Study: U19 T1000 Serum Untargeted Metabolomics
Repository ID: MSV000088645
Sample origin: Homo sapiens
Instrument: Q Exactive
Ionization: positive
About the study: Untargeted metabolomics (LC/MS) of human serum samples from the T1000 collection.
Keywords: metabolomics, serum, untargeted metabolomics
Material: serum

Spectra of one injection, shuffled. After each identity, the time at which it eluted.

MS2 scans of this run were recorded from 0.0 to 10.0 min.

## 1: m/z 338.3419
90.977 | 0.05
139.153 | 0.06
256.264 | 0.73 "C16H34NO+ loss of C6H10"
257.267 | 0.26
338.342 | 1.00 "C22H44NO+ (precursor)"
Identity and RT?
Composition C22H44NO+; not identified further. tR 7.4 min.
Structure candidates for C22H43NO [M+H]+, most likely first: N-cyclohexylhexadecanamide, CCCCCCCCCCCCCCCC(=O)NC1CCCCC1 0.37; something else 0.63

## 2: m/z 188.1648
67.055 | 0.15 "C5H7+"
69.070 | 0.24 "C5H9+"
71.050 | 1.00 "C4H7O+"
72.081 | 0.16
85.065 | 0.21 "C5H9O+"
111.081 | 0.22 "C7H11O+ loss of C3H11NO"
111.117 | 0.15 "C8H15+ loss of C2H7NO2"
125.096 | 0.15 "C8H13O+ loss of C2H9NO"
129.128 | 0.22 "C8H17O+ loss of C2H5NO"
135.117 | 0.19 "C10H15+ loss of 2 H2O + NH3"
153.128 | 0.18 "C10H17O+ loss of H2O + NH3"
170.154 | 0.27 "C10H20NO+ loss of H2O"
171.138 | 0.28 "C10H19O2+ loss of NH3"
188.165 | 0.23 "C10H22NO2+ (precursor)"
Annotation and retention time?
Composition C10H22NO2+; not identified further. tR 2.4 min.

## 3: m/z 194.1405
59.061 | 0.48 "C2H7N2+"
110.071 | 0.53 "C5H8N3+ loss of C4H8N2"
111.092 | 0.71 "C6H11N2+ loss of C3H5N3"
112.087 | 0.75 "C5H10N3+ loss of C4H6N2"
113.082 | 0.42 "C4H9N4+ loss of C5H7N"
135.117 | 0.62
136.087 | 1.00 "C7H10N3+ loss of C2H6N2"
137.082 | 0.45 "C6H9N4+ loss of C3H7N"
149.083 | 0.61 "C7H9N4+ loss of C2H7N"
153.114 | 0.58 "C7H13N4+ loss of C2H3N"
154.109 | 0.74 "C6H12N5+ loss of C3H4"
177.114 | 0.66
178.109 | 0.66 "C8H12N5+ loss of CH4"
194.141 | 0.62 "C9H16N5+ (precursor)"
Identity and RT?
Composition C9H16N5+; not identified further. tR 7.8 min.

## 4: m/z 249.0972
68.998 | 0.03
105.019 | 0.04 "C3H5O4+"
111.008 | 0.07 "C5H3O3+"
115.039 | 0.03
129.019 | 0.12 "C5H5O4+"
133.050 | 0.14 "C5H9O4+"
139.003 | 0.50
157.013 | 0.35
157.050 | 1.00 "C7H9O4+ loss of C3H8O3"
158.017 | 0.03
158.053 | 0.07
175.061 | 0.03
185.045 | 0.35 "C8H9O5+ loss of C2H8O2"
186.048 | 0.04
Identity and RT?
C10H17O7+; most likely C10H16O7 as [M+H]+. No structure assigned. Class: Carboxylic acids and derivatives. tR 2.7 min.
Structure candidates for C10H16O7 [M+H]+, most likely first: 5-ethoxy-3-ethoxycarbonyl-3-hydroxy-5-oxopentanoic acid, CCOC(=O)CC(O)(CC(=O)O)C(=O)OCC 0.30; CCOC(=O)CC(O)(CC(=O)OCC)C(=O)O 0.29; 2-ethoxy-2-(2-ethoxy-2-oxoethyl)butanedioic acid, CCOC(=O)CC(CC(=O)O)(OCC)C(=O)O 0.05; something else 0.36

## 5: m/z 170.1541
57.070 | 0.11 "C4H9+"
58.029 | 0.04
71.086 | 0.06 "C5H11+ loss of C5H9NO"
72.081 | 0.11 "C4H10N+ loss of C6H10O"
86.097 | 0.04
88.953 | 0.19
89.071 | 0.04
100.112 | 1.00 "C6H14N+ loss of C4H6O"
113.107 | 0.07
125.108 | 0.06
130.967 | 0.08
142.147 | 0.35
148.977 | 0.08
170.154 | 0.39 "C10H20NO+ (precursor)"
What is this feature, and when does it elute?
Composition C10H20NO+; not identified further. tR 2.6 min.

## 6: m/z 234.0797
58.995 | 0.07 "C2H3S+"
84.081 | 0.16 "C5H10N+"
84.960 | 0.08
88.039 | 0.13 "C3H6NO2+"
90.925 | 0.05
105.001 | 0.12 "C3H5O2S+"
113.964 | 0.13 "C3NO2S+"
130.087 | 0.28 "C6H12NO2+"
142.069 | 0.17 "C7H12NS+ loss of C2H4O4"
166.989 | 0.06
188.074 | 1.00 "C8H14NO2S+ loss of CH2O2"
223.816 | 0.06
228.962 | 0.06
234.080 | 0.11 "C9H16NO4S+ (precursor)"
Which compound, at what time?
C9H16NO4S+; most likely C9H15NO4S as [M+H]+. No structure assigned. tR 1.0 min.
Structure candidates for C9H15NO4S [M+H]+, most likely first: CC(C)CC1(C(=O)O)NC(C(=O)O)CS1 (in silico) 0.16; something else 0.84
